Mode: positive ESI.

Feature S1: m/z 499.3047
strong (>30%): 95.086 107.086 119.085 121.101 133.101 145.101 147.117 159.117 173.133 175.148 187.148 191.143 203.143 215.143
Main product ions: 191.143 C13H19O+, 187.148 C14H19+, 173.133 C13H17+, 159.117 C12H15+, 121.101 C9H13+, 95.086 C7H11+. Composition C30H43O6+; not identified further. Confidence 1.00. Retention 5.0 min.

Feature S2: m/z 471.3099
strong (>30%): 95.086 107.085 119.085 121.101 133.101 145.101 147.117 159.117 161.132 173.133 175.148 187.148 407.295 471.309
Main product ions: 175.148 C13H19+, 173.133 C13H17+. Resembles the [M+H-H2O]+ spectrum of Arjungenin (CC1(C)CCC2(C(=O)O)CCC3(C)C(=CCC4C5(C)CC(O)C(O)C(C)(CO)C5CCC43C)C2C1O, m/z 487.3418); the precursor differs by -CH4. Ion formula C29H43O5+. The scaffold is a hypothesis. Retention 5.0 min.

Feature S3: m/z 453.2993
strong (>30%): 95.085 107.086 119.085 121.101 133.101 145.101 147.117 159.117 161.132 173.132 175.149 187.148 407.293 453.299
Fragments: 187.148 C14H19+, 173.132 C13H17+. Composition C29H41O4+; not identified further. Confidence 1.00. Retention 5.0 min.

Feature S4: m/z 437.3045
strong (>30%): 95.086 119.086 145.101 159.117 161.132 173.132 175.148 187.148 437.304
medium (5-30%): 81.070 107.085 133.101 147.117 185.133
Fragment formulas: 187.148 C14H19+, 159.117 C12H15+. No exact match. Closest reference: enoxolone, CC1(C(=O)O)CCC2(C)CCC3(C)C(=CC(=O)C4C5(C)CCC(O)C(C)(C)C5CCC43C)C2C1 ([M+H-H2O]+ 453.3363), shifted by -16.0313 (-CH4). That gives C29H41O3+. The formula is firmer than the structure. Retention 5.0 min.

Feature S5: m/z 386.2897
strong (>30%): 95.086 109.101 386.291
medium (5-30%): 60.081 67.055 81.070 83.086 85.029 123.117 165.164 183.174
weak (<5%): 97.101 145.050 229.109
Fragments: 109.101 C8H13+, 95.086 C7H11+, 81.070 C6H9+. Composition C21H40NO5+; not identified further. Confidence 1.00. Retention 5.1 min.

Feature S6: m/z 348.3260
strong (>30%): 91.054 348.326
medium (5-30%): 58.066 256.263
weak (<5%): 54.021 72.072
Fragment formulas: 256.263 C16H34NO+, 91.054 C7H7+. Ion C23H42NO+, likely [M]+ of C23H42NO; structure open. Confidence 0.95. Retention 5.1 min.
Ranked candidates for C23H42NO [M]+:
C[N+](C)(CCCCCCCCCCCCCCO)Cc1ccccc1 (in silico) (0.18)
something else (0.82)

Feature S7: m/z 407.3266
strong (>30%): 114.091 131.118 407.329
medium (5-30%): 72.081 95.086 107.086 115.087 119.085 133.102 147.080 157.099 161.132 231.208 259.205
Composition C24H43N2O3+; not identified further. Confidence 0.94. Retention 5.2 min.

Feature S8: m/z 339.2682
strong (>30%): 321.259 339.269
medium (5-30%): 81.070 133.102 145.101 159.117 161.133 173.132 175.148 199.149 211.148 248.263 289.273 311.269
Fragments: 321.259 C24H33+, 173.132 C13H17+, 161.133 C12H17+, 159.117 C12H15+, 145.101 C11H13+, 81.070 C6H9+. Tentative composition C24H35O+. Confidence 0.79. Retention 5.4 min.

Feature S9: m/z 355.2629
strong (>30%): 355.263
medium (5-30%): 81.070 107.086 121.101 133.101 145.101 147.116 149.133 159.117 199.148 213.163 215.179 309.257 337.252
Neutral losses: CH2O2 (formic acid (or H2O + CO)) to 309.257. Neutral formula C24H38O4 ([M+H-2H2O]+); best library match 12-Ketolithocholic acid, SMILES CC(CCC(=O)O)C1CCC2C3CCC4CC(O)CCC4(C)C3CC(=O)C12C. Retention 5.5 min.

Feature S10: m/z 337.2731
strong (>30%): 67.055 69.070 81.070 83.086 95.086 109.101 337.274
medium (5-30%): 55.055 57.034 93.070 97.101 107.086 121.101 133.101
Peaks explained: 95.086 C7H11+, 81.070 C6H9+, 69.070 C5H9+, 67.055 C5H7+. Composition C21H37O3+; not identified further. Confidence 1.00. Retention 6.0 min.

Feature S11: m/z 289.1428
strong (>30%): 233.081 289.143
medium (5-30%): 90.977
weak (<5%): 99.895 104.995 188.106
Composition C17H21O4+; not identified further. Confidence 0.94. Retention 6.2 min.
Ranked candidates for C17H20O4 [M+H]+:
2,6-dimethoxy-5-methyl-3-(3-methylbut-2-enyl)chromen-4-one, COc1ccc2oc(OC)c(CC=C(C)C)c(=O)c2c1C (0.11)
CCCc1cc(=O)oc2cc(O)c3c(c12)OC(C)(C)CC3 (0.07)
CCc1cc(=O)oc2c3c(cc(OC)c12)OC(C)(C)CC3 (0.06)
something else (0.76)

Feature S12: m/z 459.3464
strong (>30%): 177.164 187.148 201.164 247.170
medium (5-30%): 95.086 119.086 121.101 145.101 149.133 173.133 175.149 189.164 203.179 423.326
Main product ions: 247.170 C16H23O2+, 201.164 C15H21+, 187.148 C14H19+, 177.164 C13H21+, 175.149 C13H19+, 145.101 C11H13+. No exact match. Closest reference: ilexgeninA, CC1CCC2(C(=O)O)CCC3(C)C(=CCC4C5(C)CCC(O)C(C)(C(=O)O)C5CCC43C)C2C1(C)O ([M+H]+ 503.3367), shifted by -43.9898 (-CO2). Likely C29H46O4, observed as [M+H]+. Treat the relationship as a lead only. Retention 6.4 min.

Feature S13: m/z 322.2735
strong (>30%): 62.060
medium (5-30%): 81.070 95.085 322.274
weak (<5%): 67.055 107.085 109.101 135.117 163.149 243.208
Ion C20H36NO2+, likely [M+H]+ of C20H35NO2; structure open. Confidence 0.95. Retention 6.6 min.

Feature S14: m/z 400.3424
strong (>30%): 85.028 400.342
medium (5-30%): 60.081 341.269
Composition C23H46NO4+; not identified further. Confidence 1.00. Retention 6.7 min.

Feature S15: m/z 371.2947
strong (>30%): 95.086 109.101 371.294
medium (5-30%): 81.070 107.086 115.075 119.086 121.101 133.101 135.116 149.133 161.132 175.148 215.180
Fragments: 135.116 C10H15+, 109.101 C8H13+, 95.086 C7H11+, 81.070 C6H9+. Composition C25H39O2+; not identified further. Confidence 1.00. Retention 6.7 min.

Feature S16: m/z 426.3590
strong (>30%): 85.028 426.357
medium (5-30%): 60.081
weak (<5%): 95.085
Assigned ions: 85.028 C4H5O2+, 60.081 C3H10N+. Level 3: CAR 18:1 | C25H47NO4 | [M+H]+. Retention 6.9 min.

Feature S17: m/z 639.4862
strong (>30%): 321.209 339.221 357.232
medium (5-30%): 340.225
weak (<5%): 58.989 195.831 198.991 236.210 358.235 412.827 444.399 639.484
No annotation. Retention 7.0 min.

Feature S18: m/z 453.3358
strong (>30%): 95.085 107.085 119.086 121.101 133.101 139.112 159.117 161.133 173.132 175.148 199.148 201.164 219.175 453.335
Main product ions: 219.175 C15H23O+, 161.133 C12H17+, 119.086 C9H11+, 95.085 C7H11+. Formula only (level 4): ion C30H45O3+; adduct uncertain. Retention 7.1 min.

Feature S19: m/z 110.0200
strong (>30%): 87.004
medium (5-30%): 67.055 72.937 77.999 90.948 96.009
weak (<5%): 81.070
No annotation. Retention 7.1 min.

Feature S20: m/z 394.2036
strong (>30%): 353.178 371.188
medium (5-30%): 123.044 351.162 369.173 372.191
Not annotated. Retention 7.2 min.

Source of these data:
Organism: Mus musculus
Acquired on: Q Exactive
Study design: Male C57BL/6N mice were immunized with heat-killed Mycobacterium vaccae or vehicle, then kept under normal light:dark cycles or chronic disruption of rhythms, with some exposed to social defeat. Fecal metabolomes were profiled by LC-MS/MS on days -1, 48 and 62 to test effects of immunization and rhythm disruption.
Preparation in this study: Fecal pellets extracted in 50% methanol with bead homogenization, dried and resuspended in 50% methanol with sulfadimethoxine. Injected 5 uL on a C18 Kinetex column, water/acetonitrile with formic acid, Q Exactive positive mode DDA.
Run details: method: C18 reverse phase, positive mode, Q Exactive; strain: C57BL/6N; social defeat: SD; time: day -1; setting: normal light:dark cycle; material: feces; latitude and longitude as deposited: 40.10 N, 107.25 W; treatment: heat-killed Mycobacterium vaccae immunization (vs vehicle)
Dataset: ONR Primary - Stool
